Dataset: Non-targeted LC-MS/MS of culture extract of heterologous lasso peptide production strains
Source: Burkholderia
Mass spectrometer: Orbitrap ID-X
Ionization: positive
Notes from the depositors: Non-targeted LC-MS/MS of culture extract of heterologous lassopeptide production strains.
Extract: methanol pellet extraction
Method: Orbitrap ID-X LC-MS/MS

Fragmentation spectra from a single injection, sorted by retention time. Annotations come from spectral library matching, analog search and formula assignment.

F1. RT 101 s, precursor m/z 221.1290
55.0541 [9] "C4H7+"; 70.0649 [4]; 82.0650 [10] "C5H8N+"; 95.0489 [6] "C6H7O+"; 99.0915 [4]; 107.0490 [6] "C7H7O+"; 122.0599 [10] "C7H8NO+ (loss of C5H9NO)"; 132.0445 [1]; 133.0522 [12] "C8H7NO+•"; 134.0600 [10] "C8H8NO+ (loss of C4H9NO)"; 147.0805 [2]; 149.0711 [3]; 161.0709 [4] "C9H9N2O+ (loss of C3H8O)"; 176.1072 [8] "C11H14NO+ (loss of CH3NO)"; 186.1152 [1]; 203.1183 [100] "C12H15N2O+ (loss of H2O)"; 221.1290 [33] "C12H17N2O2+ precursor"
Best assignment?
Ion C12H17N2O2+, likely [M+H]+ of C12H16N2O2; structure open. Confidence 0.75.

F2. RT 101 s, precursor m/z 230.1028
53.0386 [4]; 55.0542 [54] "C4H7+"; 57.0335 [6] "C3H5O+"; 59.0491 [18] "C3H7O+"; 70.0650 [6] "C4H8N+"; 72.0807 [40] "C4H10N+"; 72.8923 [3]; 73.0648 [10] "C4H9O+"; 83.0489 [5] "C5H7O+"; 84.0442 [9] "C4H6NO+"; 85.0283 [17] "C4H5O2+"; 94.0650 [5] "C6H8N+"; 101.0596 [5] "C5H9O2+"; 102.0546 [3]; 130.0497 [15] "C5H8NO3+"; 148.9069 [3]; 184.0968 [100] "C9H14NO3+ (loss of CH2O2)"; 230.1021 [8] "C10H16NO5+ precursor"
Annotation?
Ion C10H16NO5+, likely [M+H]+ of C10H15NO5; structure open. Class: Carboxylic acids and derivatives. Confidence 0.81.
Candidates for C10H15NO5 [M+H]+, with the chance of each: CC(C)C(C(=O)O)N1C(=O)CCC1C(=O)O (in silico): 0.16 | CC(C)C(C(=O)O)N1CC(C(=O)O)CC1=O: 0.05 | none of these: 0.79

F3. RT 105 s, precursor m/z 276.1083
56.0493 [1]; 60.0442 [2]; 69.0333 [2]; 70.0648 [1]; 80.0492 [1]; 81.0333 [3]; 84.0442 [15] "C4H6NO+"; 96.0442 [16] "C5H6NO+"; 97.0282 [5] "C5H5O2+"; 98.0598 [11] "C5H8NO+"; 99.0439 [1]; 109.0282 [5] "C6H5O2+"; 126.0548 [23] "C6H8NO2+"; 127.0389 [2]; 138.0549 [100] "C7H8NO2+"; 144.0655 [20] "C6H10NO3+"; 168.0654 [3]; 186.0762 [2]
Identity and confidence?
Ion formula C11H18NO7+; adduct and structure open. Class: Organooxygen compounds. Confidence 1.00.

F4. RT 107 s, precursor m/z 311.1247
60.0443 [19]; 68.0494 [6]; 70.0650 [12]; 72.0806 [40]; 82.0648 [7]; 84.0442 [48] "C4H6NO+"; 84.0805 [8]; 89.1072 [8]; 104.0343 [7]; 119.0490 [24] "C8H7O+"; 123.0440 [32] "C7H7O2+"; 130.0496 [13] "C5H8NO3+"; 136.0757 [100] "C8H10NO+"; 147.0439 [25] "C9H7O2+"; 165.0548 [60] "C9H9O3+"; 182.0814 [29] "C9H12NO3+"; 184.1453 [5]; 202.0863 [11] "C12H12NO2+"
Annotation?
Level 3: C14H18N2O6 | [M+H]+ | Glutamyltyrosine or isomer | NC(CCC(=O)NC(Cc1ccc(O)cc1)C(=O)O)C(=O)O

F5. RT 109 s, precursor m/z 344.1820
70.0648 [32] "C4H8N+"; 72.0805 [97] "C4H10N+"; 84.0441 [11] "C4H6NO+"; 102.0546 [13] "C4H8NO2+"; 116.0703 [100] "C5H10NO2+"; 156.1024 [2]; 181.0967 [1]; 183.1129 [4]; 201.1234 [36] "C9H17N2O3+"; 209.0927 [1]; 227.1029 [10] "C10H15N2O4+"; 229.1183 [10] "C10H17N2O4+"
Annotation?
Ion C15H26N3O6+, likely [M+H]+ of C15H25N3O6; structure open. Confidence 1.00.
Candidates for C15H25N3O6 [M+H]+, with the chance of each: Val-Glu-Pro, CC(C)C(N)C(=O)NC(CCC(=O)O)C(=O)N1CCCC1C(=O)O: 0.38 | Glu-Val-Pro, CC(C)C(NC(=O)C(N)CCC(=O)O)C(=O)N1CCCC1C(=O)O: 0.11 | none of these: 0.51

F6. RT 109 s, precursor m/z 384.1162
136.0613 [11]; 136.0719 [2]; 162.0772 [16] "C7H8N5+"; 169.8878 [2]; 188.0567 [8] "C8H6N5O+"; 192.0511 [7] "C7H6N5O2+"; 206.0671 [7] "C8H8N5O2+"; 234.0625 [8] "C9H8N5O3+"; 246.8945 [2]; 252.0728 [100] "C9H10N5O4+ from *n1cnc2c(NC(CC(=O)O)C(=O)O)ncnc21"; 384.1159 [4] "C14H18N5O8+ precursor"
What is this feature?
S-N6-succinyladenosine, C14H17N5O8, [M+H]+, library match (level 2). SMILES O=C(O)CC(Nc1ncnc2c1ncn2C1OC(CO)C(O)C1O)C(=O)O

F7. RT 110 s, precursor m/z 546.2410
87.0481 [4]; 129.1420 [4]; 157.0971 [17] "C7H13N2O2+"; 185.0923 [30] "C8H13N2O3+"; 187.1085 [13] "C8H15N2O3+"; 197.8334 [4]; 235.0934 [34]; 277.7668 [4]; 314.1365 [7]; 332.1465 [100]; 358.3078 [4]
Which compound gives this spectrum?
Ion C22H36N5O11+, likely [M+H]+ of C22H35N5O11; structure open. Confidence 0.96.
Candidates for C22H35N5O11 [M+H]+, with the chance of each: CC(C)C(NC(=O)C(N)CC(=O)O)C(=O)N1CCCC1C(=O)NC(CO)C(=O)NC(CCC(=O)O)C(=O)O (in silico): 0.22 | none of these: 0.78

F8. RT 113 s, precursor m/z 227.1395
55.0542 [8] "C4H7+"; 58.0650 [4]; 67.0543 [6] "C5H7+"; 68.0494 [39] "C4H6N+"; 69.0697 [6] "C5H9+"; 70.0651 [98] "C4H8N+"; 72.0443 [5] "C3H6NO+"; 80.0494 [4]; 81.0698 [6] "C6H9+"; 84.0443 [95] "C4H6NO+"; 86.0600 [62] "C4H8NO+"; 86.0963 [100] "C5H12N+"; 93.0701 [5] "C7H9+"; 114.0551 [20] "C5H8NO2+"; 114.0912 [4] "C6H12NO+"; 116.0707 [61] "C5H10NO2+"; 153.1385 [8] "C9H17N2+ (loss of C2H2O3)"; 227.1396 [14] "C11H19N2O3+ precursor"
Which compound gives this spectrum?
Ion C11H19N2O3+, likely [M+H]+ of C11H18N2O3; structure open. Confidence 0.96.
Candidates for C11H18N2O3 [M+H]+, with the chance of each: CC(C)CC1NC(=O)C2C(O)CCN2C1=O: 0.08 | cyclo(2-Hydroxy-Pro-Leu), CC(C)CC1NC(=O)C2(O)CCCN2C1=O: 0.07 | none of these: 0.85

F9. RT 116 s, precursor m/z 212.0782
67.0290 [5] "C3H3N2+"; 70.0650 [15] "C4H8N+"; 71.0687 [8]; 81.0334 [8]; 83.0476 [6]; 86.0960 [6]; 98.0589 [4]; 108.0433 [6]; 109.0510 [7] "C4H5N4+"; 111.0426 [33] "C4H5N3O+•"; 126.0662 [41] "C5H8N3O+ (loss of C2H2N2O2)"; 127.0614 [13] "C4H7N4O+ (loss of C3H3NO2)"; 136.0382 [13] "C5H4N4O+•"; 136.0620 [15] "C5H6N5+ (loss of C2H4O3)"; 151.0616 [100] "C6H7N4O+ (loss of CH3NO2)"; 153.0647 [29]; 168.0882 [36] "C6H10N5O+ (loss of CO2)"; 170.9142 [5]
Best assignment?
Ion C7H10N5O3+, likely [M+H]+ of C7H9N5O3; structure open. Confidence 0.91.

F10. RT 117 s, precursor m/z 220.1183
57.0698 [12] "C4H9+"; 59.0490 [8] "C3H7O+"; 67.0541 [11] "C5H7+"; 69.0697 [6] "C5H9+"; 70.0286 [14] "C3H4NO+"; 72.0442 [23] "C3H6NO+"; 73.0283 [5] "C3H5O2+"; 85.0646 [12] "C5H9O+"; 90.0548 [100] "C3H8NO2+"; 95.0490 [7] "C6H7O+"; 96.0806 [3] "C6H10N+"; 98.0235 [9] "C4H4NO2+"; 116.0341 [12] "C4H6NO3+ from *C(=O)NCCC(=O)O"; 124.0756 [17] "C7H10NO+ (loss of C2H8O4)"; 142.0863 [4] "C7H12NO2+ (loss of C2H6O3)"; 184.0970 [7] "C9H14NO3+ (loss of 2 H2O)"; 202.1077 [7] "C9H16NO4+ (loss of H2O)"; 220.1185 [3] "C9H18NO5+ precursor"
Identity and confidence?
Neutral formula C9H17NO5 ([M+H]+); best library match pantothenic acid, SMILES CC(C)(CO)C(O)C(=O)NCCC(=O)O.

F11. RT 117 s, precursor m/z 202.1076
55.0177 [38] "C3H3O+"; 57.0697 [68] "C4H9+"; 67.0540 [65] "C5H7+"; 69.0696 [36] "C5H9+"; 70.0285 [100] "C3H4NO+"; 72.0441 [62] "C3H6NO+"; 73.0282 [67] "C3H5O2+"; 85.0645 [27] "C5H9O+"; 86.0962 [24] "C5H12N+"; 95.0489 [43] "C6H7O+"; 96.0806 [25] "C6H10N+"; 98.0234 [56] "C4H4NO2+"; 113.0594 [22] "C6H9O2+ (loss of C3H7NO2)"; 116.0340 [73] "C4H6NO3+ (loss of C5H10O)"; 124.0755 [83] "C7H10NO+ (loss of C2H6O3)"; 142.0861 [51] "C7H12NO2+ (loss of C2H4O2)"; 184.0970 [23] "C9H14NO3+ (loss of H2O)"; 202.1074 [46] "C9H16NO4+ precursor"
What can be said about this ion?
Ion formula C9H16NO4+; adduct and structure open. Confidence 1.00.

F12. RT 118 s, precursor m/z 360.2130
69.0699 [6] "C5H9+"; 72.0811 [43] "C4H10N+"; 83.9897 [2]; 84.0447 [4] "C4H6NO+"; 86.0969 [100] "C5H12N+"; 130.0504 [5] "C5H8NO3+"; 148.0615 [15]; 185.1664 [51]; 213.1623 [7]; 247.1309 [7]; 269.1650 [3]
Best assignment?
Ion C16H30N3O6+, likely [M+H]+ of C16H29N3O6; structure open. Confidence 1.00.
Candidates for C16H29N3O6 [M+H]+, with the chance of each: Ile-Val-Glu, CCC(C)C(N)C(=O)NC(C(=O)NC(CCC(=O)O)C(=O)O)C(C)C: 0.48 | Leu-Val-Glu, CC(C)CC(N)C(=O)NC(C(=O)NC(CCC(=O)O)C(=O)O)C(C)C: 0.06 | Val-Ile-Glu, CCC(C)C(NC(=O)C(N)C(C)C)C(=O)NC(CCC(=O)O)C(=O)O: 0.04 | none of these: 0.42

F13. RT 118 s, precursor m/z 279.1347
70.0650 [41] "C4H8N+ pyrrolinium (proline/pyrrolidine immonium)"; 91.0542 [12] "C7H7+ benzyl/tropylium"; 114.0550 [5] "C5H8NO2+ from *N1CCCC1C(=O)O"; 116.0706 [96] "C5H10NO2+ from *N1CCCC1C(=O)O"; 119.0492 [15] "C8H7O+"; 121.0647 [2] "C8H9O+"; 136.0758 [100] "C8H10NO+ tyrosine immonium"; 147.0443 [3] "C9H7O2+"; 149.0236 [1]; 219.0576 [6]
Identity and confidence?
Level 2: tyrosyl-proline | C14H18N2O4 | [M+H]+ | NC(Cc1ccc(O)cc1)C(=O)N1CCCC1C(=O)O

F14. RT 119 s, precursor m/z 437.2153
72.0805 [14] "C4H10N+"; 86.0962 [20] "C5H12N+"; 89.1070 [7] "C4H13N2+"; 110.0711 [59] "C5H8N3+"; 121.0454 [4]; 131.0816 [5] "C5H11N2O2+"; 149.0230 [6] "C8H5O3+"; 156.0767 [100] "C6H10N3O2+"; 437.2158 [11] "C19H29N6O6+ precursor"
Identity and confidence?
Ion formula C19H29N6O6+; adduct and structure open. Class: Polypeptides. Confidence 0.96.

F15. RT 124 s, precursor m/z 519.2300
84.0441 [48] "C4H6NO+"; 86.0961 [19] "C5H12N+"; 102.0547 [42] "C4H8NO2+"; 129.0663 [6] "C5H9N2O2+"; 130.0495 [20] "C5H8NO3+"; 141.0659 [4] "C6H9N2O2+"; 148.0603 [24] "C5H10NO4+"; 195.0768 [4]; 197.1283 [57] "C10H17N2O2+"; 213.0866 [4] "C9H13N2O4+"; 215.1391 [66] "C10H19N2O3+"; 225.1234 [18] "C11H17N2O3+"; 241.0822 [41] "C10H13N2O5+"; 243.1340 [17] "C11H19N2O4+"; 259.0926 [100] "C10H15N2O6+"; 277.1039 [13] "C10H17N2O7+"; 354.1670 [8]; 372.1770 [6] "C16H26N3O7+"
What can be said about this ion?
Ion C21H35N4O11+, likely [M+H]+ of C21H34N4O11; structure open. Confidence 0.99.
Candidates for C21H34N4O11 [M+H]+, with the chance of each: CC(C)CC(NC(=O)C(N)CCC(=O)O)C(=O)NC(CCC(=O)O)C(=O)NC(CCC(=O)O)C(=O)O (in silico): 0.15 | none of these: 0.85

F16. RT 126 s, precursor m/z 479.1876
82.9307 [2]; 84.0443 [7] "C4H6NO+"; 96.0443 [6] "C5H6NO+"; 98.0600 [5] "C5H8NO+"; 111.8481 [2]; 126.0549 [29] "C6H8NO2+"; 138.0550 [100] "C7H8NO2+"; 139.0590 [2]; 139.1289 [2]; 144.0655 [14] "C6H10NO3+"; 168.0656 [17] "C8H10NO3+"; 186.0763 [25] "C8H12NO4+"; 204.0870 [29] "C8H14NO5+"; 276.1087 [9] "C11H18NO7+"; 288.9147 [2]
Which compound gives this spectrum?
Ion formula C19H31N2O12+; adduct and structure open. Class: Organooxygen compounds. Confidence 1.00.

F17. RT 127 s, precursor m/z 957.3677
96.0442 [2]; 126.0547 [20] "C6H8NO2+"; 138.0547 [87] "C7H8NO2+"; 144.0654 [9] "C6H10NO3+"; 160.8402 [2]; 168.0652 [22] "C8H10NO3+"; 186.0760 [42] "C8H12NO4+"; 204.0867 [100] "C8H14NO5+"; 222.0972 [5] "C8H16NO6+"; 276.1085 [19] "C11H18NO7+"; 479.1896 [21]; 598.5611 [4]; 682.2670 [5] "C27H44N3O17+"
What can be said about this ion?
Ion formula C38H61N4O24+; adduct and structure open. Confidence 0.90.
Candidates, with the chance of each: CC(=O)NC1C(OC2C(CO)OC(OC3C(CO)OC(OC4C5COC(O5)C(NC(C)=O)C4OC(C)C(=O)O)C(NC(C)=O)C3O)C(NC(C)=O)C2OC(C)C(=O)O)OC(CO)C(O)C1O as [M+H]+: 0.27 | opyranose, CC(=O)NC1C(OC2C(CO)OC(OC3C(CO)OC(OC4C(CO)OC(O)C(NC(C)=O)C4OC(C)C(=O)O)C(NC(C)=O)C3O)C(NC(C)=O)C2OC(C)C(=O)O)OC(CO)C(O)C1O as [M+H-H2O]+: 0.11 | CC(=O)NC1C(O)OC(CO)C(OC2OC(CO)C(OC3OC(CO)C(OC4OC(CO)C(O)C(OC(C)C(=O)O)C4NC(C)=O)C(O)C3NC(C)=O)C(OC(C)C(=O)O)C2NC(C)=O)C1O as [M+H-H2O]+: 0.08 | none of these: 0.54

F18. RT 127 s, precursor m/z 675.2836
97.8976 [2]; 116.0703 [4]; 148.0607 [3]; 157.0967 [15] "C7H13N2O2+"; 185.0914 [18] "C8H13N2O3+"; 189.1440 [3]; 199.0709 [4]; 202.1751 [3]; 217.0829 [5] "C9H9N6O+"; 227.0665 [8]; 235.0923 [19] "C8H15N2O6+"; 245.0756 [9]; 263.7706 [3]; 296.0164 [2]; 314.1341 [6] "C13H20N3O6+"; 326.8818 [2]; 332.1449 [100] "C13H22N3O7+"; 431.2128 [3]
Annotation?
Ion C27H43N6O14+, likely [M+H]+ of C27H42N6O14; structure open. Class: Polypeptides. Confidence 0.96.

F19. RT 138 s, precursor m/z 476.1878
84.0444 [9]; 96.0442 [5]; 98.0597 [3] "C5H8NO+"; 102.0550 [7] "C4H8NO2+"; 109.0282 [3]; 116.0706 [6] "C5H10NO2+"; 126.0550 [10] "C6H8NO2+"; 130.0498 [12] "C5H8NO3+"; 138.0551 [100] "C7H8NO2+"; 144.0657 [20] "C6H10NO3+"; 148.0606 [55] "C5H10NO4+ from *NC(CCC(=O)O)C(=O)O"; 168.0658 [16] "C8H10NO3+"; 186.0766 [20] "C8H12NO4+ from *C1C(O)C2COC(O2)C1NC(C)=O"; 230.1016 [2] "C10H16NO5+ from *C(C)OC1C(O)C2COC(O2)C1NC(C)=O"; 258.0971 [3] "C11H16NO6+ from *C(=O)C(C)OC1C(O)C2COC(O2)C1NC(C)=O"; 291.1192 [4]; 301.1410 [25] "C16H19N3O3+•"; 329.1355 [11] "C14H21N2O7+ from *C(=O)C(C)NC(=O)C(C)OC1C(O)C2COC(O2)C1NC(C)=O"
What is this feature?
Neutral formula C19H29N3O11 ([M+H]+); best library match (anNAM)-Ae, SMILES C12OCC(O1)C(O)C(OC(C)C(=O)NC(C)C(=O)NC(CCC(=O)O)C(=O)O)C2NC(C)=O.

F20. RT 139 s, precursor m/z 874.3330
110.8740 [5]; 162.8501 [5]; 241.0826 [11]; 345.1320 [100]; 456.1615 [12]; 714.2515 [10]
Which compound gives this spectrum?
Unknown.
